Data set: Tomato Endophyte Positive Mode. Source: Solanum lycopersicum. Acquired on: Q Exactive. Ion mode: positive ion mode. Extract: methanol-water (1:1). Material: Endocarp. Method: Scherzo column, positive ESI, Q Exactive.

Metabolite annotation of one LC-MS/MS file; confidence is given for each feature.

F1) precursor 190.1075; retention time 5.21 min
++++ (70-100%): 144.1021 [C7H14NO2+ loss of CH2O2] 102.0915 [C5H12NO+ loss of C3H4O3] 85.0650 [C5H9O+]. +++ (30-70%): 84.0810 [C5H10N+]. ++ (10-30%): 190.1074 [precursor] 172.0971 [C8H14NO3+ loss of H2O] 154.0864 [C8H12NO2+ loss of 2 H2O] 148.0969 [C6H14NO3+ loss of C2H2O] 86.0602 [C4H8NO+]. + (0-10%): 172.0757 144.0811 130.0654 130.0503 [C5H8NO3+ loss of C3H8O] 112.0757 [C6H10NO+ loss of C2H6O3] 111.0021 104.0707 [C4H10NO2+ loss of C4H6O2] 98.0126 88.0760 87.0442 84.0446 81.0337.
The ion is C8H16NO4+. Class: Carboxylic acids and derivatives.

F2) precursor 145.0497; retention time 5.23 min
++++ (70-100%): 99.0442 [C5H7O2+ loss of CH2O2]. ++ (10-30%): 145.0497 [precursor] 127.0391 [C6H7O3+ loss of H2O] 81.0338 [C5H5O+ loss of CH2O2 + H2O] 71.0495 [C4H7O+ loss of C2H2O3]. + (0-10%): 85.0286 [C4H5O2+ loss of C2H4O2].
The ion is C6H9O4+.

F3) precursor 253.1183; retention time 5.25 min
++++ (70-100%): 166.0866 [C9H12NO2+ loss of C3H5NO2] 120.0810 [C8H10N+]. ++ (10-30%): 253.1188 [precursor] 207.1133 [C11H15N2O2+ loss of CH2O2]. + (0-10%): 235.1080 [C12H15N2O3+ loss of H2O] 162.0916 [C10H12NO+ loss of C2H5NO3].
Formula C12H16N2O4, ion [M+H]+. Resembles Ser-phe (NC(CO)C(=O)NC(Cc1ccccc1)C(=O)O) but not peak for peak; possibly an isomer. Belongs to Organic acids and derivatives > Carboxylic acids and derivatives.

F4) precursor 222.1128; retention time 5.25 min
++++ (70-100%): 222.1130 [precursor] 119.0493 [C8H7O+]. +++ (30-70%): 178.1229 [C11H16NO+ loss of CO2] 135.0442 [C8H7O2+ loss of C4H9NO] 91.0544 [C7H7+]. ++ (10-30%): 163.0393 [C9H7O3+ loss of C3H9N] 121.0650 [C8H9O+] 118.0414 [C8H6O+•]. + (0-10%): 176.0900 163.0870 120.0808 [C8H10N+] 107.0493 [C7H7O+].
The ion is C12H16NO3+.

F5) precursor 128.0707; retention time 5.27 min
++++ (70-100%): 128.0708 [precursor] 82.0654 [C5H8N+ loss of CH2O2]. ++ (10-30%): 110.0602 [C6H8NO+ loss of H2O] 100.0758 [C5H10NO+ loss of CO]. + (0-10%): 111.0443 [C6H7O2+ loss of NH3] 110.0319 100.0476 87.0078 86.0602 [C4H8NO+ loss of C2H2O] 84.0446 83.0494 [C5H7O+ loss of CH3NO] 82.0371 82.0291 [C4H4NO+ loss of C2H6O] 80.0498 [C5H6N+ loss of CH4O2] 71.0496.
The ion is C6H10NO2+.
